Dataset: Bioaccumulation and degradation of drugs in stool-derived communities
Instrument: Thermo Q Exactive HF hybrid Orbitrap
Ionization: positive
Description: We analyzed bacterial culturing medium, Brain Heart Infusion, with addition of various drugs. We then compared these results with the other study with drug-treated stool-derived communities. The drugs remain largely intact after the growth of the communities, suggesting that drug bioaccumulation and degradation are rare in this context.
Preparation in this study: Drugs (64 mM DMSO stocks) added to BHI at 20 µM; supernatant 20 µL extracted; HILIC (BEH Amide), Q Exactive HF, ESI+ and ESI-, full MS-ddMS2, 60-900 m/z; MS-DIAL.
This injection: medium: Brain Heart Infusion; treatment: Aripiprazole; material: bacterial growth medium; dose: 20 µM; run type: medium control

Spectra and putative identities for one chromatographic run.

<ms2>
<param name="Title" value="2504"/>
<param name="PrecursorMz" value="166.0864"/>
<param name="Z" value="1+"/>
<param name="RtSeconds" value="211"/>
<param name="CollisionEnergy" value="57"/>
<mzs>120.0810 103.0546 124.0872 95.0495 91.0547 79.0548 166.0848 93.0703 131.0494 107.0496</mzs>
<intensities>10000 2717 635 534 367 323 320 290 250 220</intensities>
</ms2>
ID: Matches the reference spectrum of Phenylalanine. Formula C9H11NO2, ion [M+H]+, structure c1cccc(CC(N)C(=O)O)c1.
Peaks:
79.0548 C6H7+ (loss of C3H5NO2)
91.0547 C7H7+ (loss of C2H5NO2)
93.0703 C7H9+ (loss of C2H3NO2)
95.0495 C6H7O+ (loss of C3H5NO)
103.0546 C8H7+ (loss of CH5NO2)
107.0496 C7H7O+ (loss of C2H5NO)
120.0810 C8H10N+ (loss of CH2O2)
166.0848 precursor

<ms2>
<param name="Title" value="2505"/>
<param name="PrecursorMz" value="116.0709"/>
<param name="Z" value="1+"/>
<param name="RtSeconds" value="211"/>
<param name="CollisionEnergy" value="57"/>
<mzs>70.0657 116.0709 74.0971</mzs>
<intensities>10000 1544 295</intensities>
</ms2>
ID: Composition C5H10NO2+; not identified further. Class: Carboxylic acids and derivatives. May be an in-source fragment.
Peaks:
70.0657 C4H8N+ (loss of CH2O2)
116.0709 precursor

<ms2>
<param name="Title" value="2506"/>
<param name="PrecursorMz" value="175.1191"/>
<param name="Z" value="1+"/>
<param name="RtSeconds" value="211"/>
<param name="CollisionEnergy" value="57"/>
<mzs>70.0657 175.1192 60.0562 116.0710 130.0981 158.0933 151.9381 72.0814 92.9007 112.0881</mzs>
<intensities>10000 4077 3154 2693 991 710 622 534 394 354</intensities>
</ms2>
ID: [M+H]+ of Arginine (C6H14N4O2); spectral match. C(CCNC(=N)N)C(N)C(=O)O.
Peaks:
70.0657 C4H8N+ (loss of C2H7N3O2)
72.0814 C4H10N+ (loss of C2H5N3O2)
112.0881 C5H10N3+ (loss of CH5NO2)
116.0710 C5H10NO2+ (*CCCC(N)C(=O)O)
130.0981 C5H12N3O+ (loss of CH3NO)
158.0933 C6H12N3O2+ (loss of NH3)
175.1192 precursor

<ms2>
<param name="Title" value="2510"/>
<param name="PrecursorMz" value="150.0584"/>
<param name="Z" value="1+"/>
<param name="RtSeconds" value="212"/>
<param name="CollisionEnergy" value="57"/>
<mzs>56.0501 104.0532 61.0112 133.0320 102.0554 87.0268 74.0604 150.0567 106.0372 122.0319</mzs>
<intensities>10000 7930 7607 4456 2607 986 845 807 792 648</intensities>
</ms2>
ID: Neutral formula C5H11NO2S ([M+H]+); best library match Methionine, SMILES CSCCC(N)C(=O)O. Class: Carboxylic acids and derivatives.
Peaks:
56.0501 C3H6N+ (loss of C2H6O2S)
61.0112 C2H5S+ (loss of C3H7NO2)
74.0604 C3H8NO+ (loss of C2H4OS)
87.0268 C4H7S+ (loss of CH5NO2)
102.0554 C4H8NO2+ (loss of CH4S)
104.0532 C4H10NS+ (loss of CH2O2)
133.0320 C5H9O2S+ (loss of NH3)

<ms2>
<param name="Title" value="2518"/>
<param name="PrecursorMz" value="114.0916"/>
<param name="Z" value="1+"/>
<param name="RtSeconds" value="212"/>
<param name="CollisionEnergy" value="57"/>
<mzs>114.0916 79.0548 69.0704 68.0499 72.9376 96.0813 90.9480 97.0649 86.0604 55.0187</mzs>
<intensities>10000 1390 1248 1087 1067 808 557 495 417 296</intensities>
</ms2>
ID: Composition C6H12NO+; not identified further.
Peaks:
55.0187 C3H3O+ (loss of C3H9N)
68.0499 C4H6N+ (loss of C2H6O)
69.0704 C5H9+ (loss of CH3NO)
79.0548 C6H7+ (loss of H2O + NH3)
86.0604 C4H8NO+ (loss of C2H4)
96.0813 C6H10N+ (loss of H2O)
97.0649 C6H9O+ (loss of NH3)
114.0916 precursor

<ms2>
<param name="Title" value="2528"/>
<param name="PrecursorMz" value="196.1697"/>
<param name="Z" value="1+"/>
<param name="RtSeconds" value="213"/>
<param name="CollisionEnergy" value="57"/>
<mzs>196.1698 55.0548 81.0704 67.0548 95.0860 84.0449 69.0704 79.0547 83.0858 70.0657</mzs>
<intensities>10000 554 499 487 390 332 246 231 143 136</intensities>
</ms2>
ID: C12H22NO+; most likely C12H21NO as [M+H]+. No structure assigned.
Peaks:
55.0548 C4H7+ (loss of C8H15NO)
67.0548 C5H7+ (loss of C7H15NO)
69.0704 C5H9+ (loss of C7H13NO)
70.0657 C4H8N+ (loss of C8H14O)
79.0547 C6H7+ (loss of C6H15NO)
81.0704 C6H9+ (loss of C6H13NO)
83.0858 C6H11+ (loss of C6H11NO)
84.0449 C4H6NO+ (loss of C8H16)
95.0860 C7H11+ (loss of C5H11NO)
196.1698 precursor
Structure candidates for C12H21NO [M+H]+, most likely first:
0.16 5-[(E)-oct-1-enyl]pyrrolidin-2-one, CCCCCCC=CC1CCC(=O)N1
0.84 not listed

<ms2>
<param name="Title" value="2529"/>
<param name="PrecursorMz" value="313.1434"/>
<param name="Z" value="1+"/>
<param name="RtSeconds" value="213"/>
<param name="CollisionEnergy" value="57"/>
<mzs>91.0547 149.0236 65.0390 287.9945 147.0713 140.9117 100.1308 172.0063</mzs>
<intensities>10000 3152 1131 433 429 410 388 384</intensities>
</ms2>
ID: Composition C19H21O4+; not identified further. Class: Benzene and substituted derivatives.
Peaks:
65.0390 C5H5+
91.0547 C7H7+
149.0236 C8H5O3+ (loss of C11H16O)

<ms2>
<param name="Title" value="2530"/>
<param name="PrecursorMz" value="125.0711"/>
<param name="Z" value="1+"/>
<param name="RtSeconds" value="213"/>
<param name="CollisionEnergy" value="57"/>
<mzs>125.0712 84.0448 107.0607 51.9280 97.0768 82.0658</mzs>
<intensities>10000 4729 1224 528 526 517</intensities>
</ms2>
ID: Composition C6H9N2O+; not identified further.
Peaks:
82.0658 C5H8N+ (loss of HNCO)
84.0448 C4H6NO+ (loss of C2H3N)
97.0768 C5H9N2+ (loss of CO)
107.0607 C6H7N2+ (loss of H2O)
125.0712 precursor

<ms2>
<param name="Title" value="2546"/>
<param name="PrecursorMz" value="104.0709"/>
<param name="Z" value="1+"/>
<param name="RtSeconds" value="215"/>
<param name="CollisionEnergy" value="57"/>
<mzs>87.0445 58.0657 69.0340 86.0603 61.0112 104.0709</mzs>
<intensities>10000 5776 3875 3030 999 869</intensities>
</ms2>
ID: C4H10NO2+; most likely C4H9NO2 as [M+H]+. No structure assigned.
Peaks:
58.0657 C3H8N+ (loss of CH2O2)
69.0340 C4H5O+ (loss of H2O + NH3)
86.0603 C4H8NO+ (loss of H2O)
87.0445 C4H7O2+ (loss of NH3)
104.0709 precursor
Structure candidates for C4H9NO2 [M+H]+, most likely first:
0.44 gamma-Aminobutyric acid, NCCCC(=O)O
0.56 not listed

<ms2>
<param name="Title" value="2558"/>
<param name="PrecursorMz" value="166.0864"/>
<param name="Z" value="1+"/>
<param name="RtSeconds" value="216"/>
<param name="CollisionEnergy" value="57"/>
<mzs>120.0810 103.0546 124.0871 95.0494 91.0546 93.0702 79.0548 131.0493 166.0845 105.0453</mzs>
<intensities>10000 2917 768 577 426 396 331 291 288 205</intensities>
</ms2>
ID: [M+H]+, C9H11NO2, NC(Cc1ccccc1)C(=O)O, Phenylalanine [level 2].
Peaks:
79.0548 C6H7+ (*c1ccccc1)
91.0546 C7H7+ benzyl/tropylium
93.0702 C7H9+ (*Cc1ccccc1)
95.0494 C6H7O+ (loss of C3H5NO)
103.0546 C8H7+ (loss of CH5NO2)
120.0810 C8H10N+ phenylalanine immonium

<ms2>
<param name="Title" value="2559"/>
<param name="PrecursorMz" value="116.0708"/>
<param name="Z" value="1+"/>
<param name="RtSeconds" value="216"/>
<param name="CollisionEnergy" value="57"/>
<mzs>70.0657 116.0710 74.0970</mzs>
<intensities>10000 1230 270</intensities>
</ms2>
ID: Composition C5H10NO2+; not identified further. Class: Carboxylic acids and derivatives. May be an in-source fragment.
Peaks:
70.0657 C4H8N+ (loss of CH2O2)
116.0710 precursor

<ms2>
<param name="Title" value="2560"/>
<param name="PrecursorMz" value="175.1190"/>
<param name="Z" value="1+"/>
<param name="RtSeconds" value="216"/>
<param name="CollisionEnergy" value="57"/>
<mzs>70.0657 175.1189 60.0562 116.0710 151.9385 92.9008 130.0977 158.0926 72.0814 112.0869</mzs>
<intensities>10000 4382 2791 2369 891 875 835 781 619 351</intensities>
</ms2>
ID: Arginine, C6H14N4O2, [M+H]+, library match (level 2). SMILES C(CCC(N)C(=O)O)NC(=N)N.
Peaks:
70.0657 C4H8N+ (loss of C2H7N3O2)
72.0814 C4H10N+ (loss of C2H5N3O2)
112.0869 C5H10N3+ (loss of CH5NO2)
116.0710 C5H10NO2+ (*CCCC(N)C(=O)O)
130.0977 C5H12N3O+ (loss of CH3NO)
158.0926 C6H12N3O2+ (loss of NH3)
175.1189 precursor

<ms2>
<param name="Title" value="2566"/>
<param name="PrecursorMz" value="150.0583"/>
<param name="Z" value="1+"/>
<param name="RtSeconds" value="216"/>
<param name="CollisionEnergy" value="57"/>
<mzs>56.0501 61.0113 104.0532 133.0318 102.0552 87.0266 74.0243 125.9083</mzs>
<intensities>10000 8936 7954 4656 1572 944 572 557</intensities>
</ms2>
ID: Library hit: Methionine; C5H11NO2S; [M+H]+; CSCCC(N)C(=O)O. Compound class: Organic acids and derivatives > Carboxylic acids and derivatives.
Peaks:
56.0501 C3H6N+ (loss of C2H6O2S)
61.0113 C2H5S+ (loss of C3H7NO2)
87.0266 C4H7S+ (loss of CH5NO2)
102.0552 C4H8NO2+ (loss of CH4S)
104.0532 C4H10NS+ (loss of CH2O2)
133.0318 C5H9O2S+ (loss of NH3)

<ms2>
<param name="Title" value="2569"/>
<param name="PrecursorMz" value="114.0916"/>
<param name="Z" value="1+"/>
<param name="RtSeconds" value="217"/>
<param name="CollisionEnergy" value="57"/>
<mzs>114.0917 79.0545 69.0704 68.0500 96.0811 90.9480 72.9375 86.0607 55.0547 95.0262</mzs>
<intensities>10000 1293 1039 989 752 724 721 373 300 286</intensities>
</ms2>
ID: Composition C6H12NO+; not identified further.
Peaks:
55.0547 C4H7+ (loss of C2H5NO)
68.0500 C4H6N+ (loss of C2H6O)
69.0704 C5H9+ (loss of CH3NO)
79.0545 C6H7+ (loss of H2O + NH3)
86.0607 C4H8NO+ (loss of C2H4)
96.0811 C6H10N+ (loss of H2O)
114.0917 precursor

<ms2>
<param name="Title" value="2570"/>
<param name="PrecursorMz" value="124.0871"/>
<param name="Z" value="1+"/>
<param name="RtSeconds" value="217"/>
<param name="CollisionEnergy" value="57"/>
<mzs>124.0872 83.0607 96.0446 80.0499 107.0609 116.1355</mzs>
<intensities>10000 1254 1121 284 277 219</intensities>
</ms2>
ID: Composition C6H10N3+; not identified further.
Peaks:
80.0499 C5H6N+ (loss of CH4N2)
83.0607 C4H7N2+ (loss of C2H3N)
107.0609 C6H7N2+ (loss of NH3)
124.0872 precursor

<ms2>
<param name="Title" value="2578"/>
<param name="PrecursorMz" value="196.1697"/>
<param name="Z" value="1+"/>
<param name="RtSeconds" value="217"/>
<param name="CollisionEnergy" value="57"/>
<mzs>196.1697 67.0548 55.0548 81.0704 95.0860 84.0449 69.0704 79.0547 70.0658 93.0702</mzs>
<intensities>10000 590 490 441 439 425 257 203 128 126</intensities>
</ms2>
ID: C12H22NO+; most likely C12H21NO as [M+H]+. No structure assigned.
Peaks:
55.0548 C4H7+ (loss of C8H15NO)
67.0548 C5H7+ (loss of C7H15NO)
69.0704 C5H9+ (loss of C7H13NO)
70.0658 C4H8N+ (loss of C8H14O)
79.0547 C6H7+ (loss of C6H15NO)
81.0704 C6H9+ (loss of C6H13NO)
84.0449 C4H6NO+ (loss of C8H16)
93.0702 C7H9+ (loss of C5H13NO)
95.0860 C7H11+ (loss of C5H11NO)
196.1697 precursor
Structure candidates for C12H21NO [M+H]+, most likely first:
0.16 5-[(E)-oct-1-enyl]pyrrolidin-2-one, CCCCCCC=CC1CCC(=O)N1
0.84 not listed

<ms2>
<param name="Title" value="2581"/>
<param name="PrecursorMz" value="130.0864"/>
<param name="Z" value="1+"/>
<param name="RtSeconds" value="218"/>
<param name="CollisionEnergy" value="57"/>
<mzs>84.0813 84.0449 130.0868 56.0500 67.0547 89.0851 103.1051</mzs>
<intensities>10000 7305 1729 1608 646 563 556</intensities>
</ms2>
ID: Composition C6H12NO2+; not identified further. Class: Carboxylic acids and derivatives.
Peaks:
56.0500 C3H6N+ (loss of C3H6O2)
67.0547 C5H7+ (loss of CH5NO2)
84.0449 C4H6NO+ (loss of C2H6O)
84.0813 C5H10N+ (loss of CH2O2)
130.0868 precursor

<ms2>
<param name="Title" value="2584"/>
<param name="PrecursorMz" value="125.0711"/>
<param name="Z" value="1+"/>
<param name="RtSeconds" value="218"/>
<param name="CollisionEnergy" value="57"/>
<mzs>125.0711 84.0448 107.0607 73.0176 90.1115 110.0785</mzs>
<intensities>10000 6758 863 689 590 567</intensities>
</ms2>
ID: Composition C6H9N2O+; not identified further.
Peaks:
84.0448 C4H6NO+ (loss of C2H3N)
107.0607 C6H7N2+ (loss of H2O)
125.0711 precursor

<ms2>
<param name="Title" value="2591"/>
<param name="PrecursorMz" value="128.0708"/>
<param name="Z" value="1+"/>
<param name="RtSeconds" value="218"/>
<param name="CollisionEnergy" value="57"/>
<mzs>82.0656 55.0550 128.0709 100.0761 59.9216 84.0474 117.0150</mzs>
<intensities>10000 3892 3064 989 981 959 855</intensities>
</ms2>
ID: Composition C6H10NO2+; not identified further.
Peaks:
55.0550 C4H7+ (loss of C2H3NO2)
82.0656 C5H8N+ (loss of CH2O2)
100.0761 C5H10NO+ (loss of CO)
128.0709 precursor
Structure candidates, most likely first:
0.31 O=C(O)C1=NCCCC1 as [M+H]+
0.07 Isoguvacine, O=C(O)C1=CCNCC1 as [M+H]+
0.04 O=C(O)C1CCC(O)CN1 as [M+H-H2O]+
0.04 4-Methylene-proline, C=C1CNC(C(=O)O)C1 as [M+H]+
0.54 not listed

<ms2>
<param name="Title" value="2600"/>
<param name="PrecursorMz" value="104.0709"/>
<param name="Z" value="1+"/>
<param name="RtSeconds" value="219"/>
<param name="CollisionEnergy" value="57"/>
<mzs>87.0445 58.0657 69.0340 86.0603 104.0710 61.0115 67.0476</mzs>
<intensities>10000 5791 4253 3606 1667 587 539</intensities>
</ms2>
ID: C4H10NO2+; most likely C4H9NO2 as [M+H]+. No structure assigned.
Peaks:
58.0657 C3H8N+ (loss of CH2O2)
69.0340 C4H5O+ (loss of H2O + NH3)
86.0603 C4H8NO+ (loss of H2O)
87.0445 C4H7O2+ (loss of NH3)
104.0710 precursor
Structure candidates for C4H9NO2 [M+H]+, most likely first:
0.44 gamma-Aminobutyric acid, NCCCC(=O)O
0.56 not listed
